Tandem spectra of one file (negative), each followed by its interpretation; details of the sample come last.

MsmsSpectrum(Id=1, Ce=15, PrecursorCharge="1-", PrecursorMz=295.1288, peakList=[(253.1185, 100, "C12H17N2O4- (loss of C2H2O)"), (94.0296, 74, "C5H4NO-"), (124.0399, 52, "C6H6NO2- (loss of C8H13NO3)"), (295.1287, 47, "C14H19N2O5- (precursor)"), (254.1216, 20), (223.1070, 13), (95.0332, 6), (66.0348, 5, "C4H4N-"), (128.0716, 5, "C6H10NO2- (loss of C8H9NO3)")])
Likely formula C14H20N2O5 ([M-H]-, ion C14H19N2O5-). Class: Carboxylic acids and derivatives. Confidence 0.99. Retention 2.5 min.
Chance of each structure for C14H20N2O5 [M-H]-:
- CC(=O)NC(CCCCn1c(C=O)ccc1CO)C(=O)O (in silico): 19%
- none of these: 81%

MsmsSpectrum(Id=2, Ce=15, PrecursorCharge="1-", PrecursorMz=241.1187, peakList=[(145.0616, 100, "C5H9N2O3- (loss of C6H8O)"), (162.0558, 78, "C9H8NO2- (loss of C2H9NO2)"), (127.0510, 72, "C5H7N2O2- (loss of C6H10O2)"), (128.0352, 25, "C5H6NO3- (loss of C6H11NO)"), (109.0408, 25, "C5H5N2O- (loss of C6H12O3)"), (146.0649, 9), (163.0589, 7), (128.0543, 6), (84.0455, 6, "C4H6NO- (loss of C7H11NO3)")])
Likely formula C11H18N2O4 ([M-H]-, ion C11H17N2O4-). Class: Carboxylic acids and derivatives. Confidence 0.97. Retention 2.5 min.
Chance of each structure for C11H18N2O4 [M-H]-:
- CCC=CCC(=O)NC(CCC(N)=O)C(=O)O (in silico): 12%
- none of these: 88%

MsmsSpectrum(Id=3, Ce=15, PrecursorCharge="1-", PrecursorMz=401.1801, peakList=[(401.1805, 100, "C19H29O9- (precursor)"), (113.0244, 6, "C5H5O3-"), (153.0914, 5, "C9H13O2-"), (225.1497, 4, "C13H21O3- (loss of C6H8O6)"), (85.0294, 4, "C4H5O2-"), (283.1532, 3, "C15H23O5- (loss of C4H6O4)"), (383.1728, 2, "C19H27O8- (loss of H2O)"), (225.1122, 2, "C12H17O4- (loss of C7H12O5)"), (75.0094, 2, "C2H3O3-"), (212.0020, 2), (227.1278, 2, "C12H19O4- (loss of C7H10O5)"), (138.0700, 2), (207.1392, 2, "C13H19O2- (loss of C6H10O7)"), (71.0130, 1, "C3H3O2-"), (384.1729, 1), (193.0515, 1, "C10H9O4-"), (87.0090, 1, "C3H3O3-"), (123.0825, 1, "C8H11O-")])
Ion formula probably C19H29O9-. Confidence 0.60. Retention 2.6 min.

MsmsSpectrum(Id=4, Ce=15, PrecursorCharge="1-", PrecursorMz=215.0919, peakList=[(139.0396, 100, "C7H7O3- (loss of C3H8O2)"), (157.0868, 56, "C8H13O3- (loss of C2H2O2)"), (155.1081, 27), (158.0920, 11), (93.0349, 10, "C6H5O- (loss of C4H10O4)"), (137.0250, 8, "C7H5O3- (loss of C3H10O2)"), (111.0832, 5), (121.0285, 5, "C7H5O2- (loss of C3H10O3)")])
Ion formula probably C10H15O5-. Confidence 0.64. Retention 2.8 min.

MsmsSpectrum(Id=5, Ce=15, PrecursorCharge="1-", PrecursorMz=264.0868, peakList=[(146.0456, 100, "C5H8NO4- (loss of C8H6O)"), (128.0357, 82, "C5H6NO3- (loss of C8H8O2)"), (102.0561, 74, "C4H8NO2- (loss of C9H6O3)")])
Best structure, with high confidence: N-Phenylacetylglutamic acid, O=C(O)CCC(NC(=O)Cc1ccccc1)C(=O)O (C13H15NO5, [M-H]-). Class: Carboxylic acids and derivatives. Confidence 0.92. Retention 2.9 min.
Chance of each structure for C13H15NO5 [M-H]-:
- N-Phenylacetylglutamic acid, O=C(O)CCC(NC(=O)Cc1ccccc1)C(=O)O: 92%
- none of these: 8%

MsmsSpectrum(Id=6, Ce=15, PrecursorCharge="1-", PrecursorMz=255.1340, peakList=[(145.0614, 100, "C5H9N2O3- (loss of C7H10O)"), (127.0514, 71, "C5H7N2O2- (loss of C7H12O2)"), (128.0351, 18, "C5H6NO3- (loss of C7H13NO)"), (109.0406, 18, "C5H5N2O- (loss of C7H14O3)"), (128.0561, 9), (84.0452, 7, "C4H6NO- (loss of C8H13NO3)"), (101.0711, 6, "C4H9N2O- (loss of C8H10O3)"), (146.0651, 5)])
Likely formula C12H20N2O4 ([M-H]-, ion C12H19N2O4-). Class: Carboxylic acids and derivatives. Confidence 0.97. Retention 3.2 min.
Chance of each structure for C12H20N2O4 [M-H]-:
- 5-amino-2-(hept-3-enoylamino)-5-oxopentanoic acid, CCCC=CCC(=O)NC(CCC(N)=O)C(=O)O (in silico): 14%
- N(2)-[(2E)-3-methylhex-2-enoyl]-glutamine, CCCC(C)=CC(=O)NC(CCC(N)=O)C(=O)O: 11%
- none of these: 75%

MsmsSpectrum(Id=7, Ce=15, PrecursorCharge="1-", PrecursorMz=239.0894, peakList=[(193.0840, 100, "C9H14NaO3- (loss of CH2O2)"), (199.1342, 32), (125.0964, 25, "C8H13O- (loss of C2H3NaO4)"), (194.0892, 15), (239.0864, 14), (192.0721, 12), (225.1158, 11), (191.0665, 10), (221.0826, 10), (239.0917, 10, "C10H16NaO5- (precursor)"), (83.0508, 10, "C5H7O- (loss of C5H9NaO4)"), (165.0893, 9, "C8H14NaO2- (loss of C2H2O3)"), (113.0610, 9, "C6H9O2- (loss of C4H7NaO3)"), (162.9531, 9), (191.0715, 9), (129.0580, 7), (161.0636, 7), (140.8215, 7)])
Ion formula C10H16NaO5-; adduct and structure open. Another ion of the same compound would help confirm this. Confidence 0.97. Retention 3.3 min.

MsmsSpectrum(Id=8, Ce=15, PrecursorCharge="1-", PrecursorMz=267.1341, peakList=[(145.0609, 100, "C5H9N2O3- (loss of C8H10O)"), (127.0507, 63, "C5H7N2O2- (loss of C8H12O2)"), (109.0416, 20, "C5H5N2O- (loss of C8H14O3)"), (165.0451, 13), (110.0449, 9), (130.0421, 7), (191.0720, 6, "C11H11O3- (loss of C2H8N2O)"), (128.0349, 6, "C5H6NO3- (loss of C8H13NO)"), (222.8622, 6), (147.0661, 6), (205.1351, 5, "C12H17N2O- (loss of CH2O3)"), (208.0662, 5), (249.1478, 5), (116.0680, 5), (229.8469, 5), (138.0328, 5), (156.8906, 4)])
Likely formula C13H20N2O4 ([M-H]-, ion C13H19N2O4-). Class: Carboxylic acids and derivatives. Confidence 0.93. Retention 3.5 min.

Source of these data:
Acquired on: Waters SYNAPT G2-S
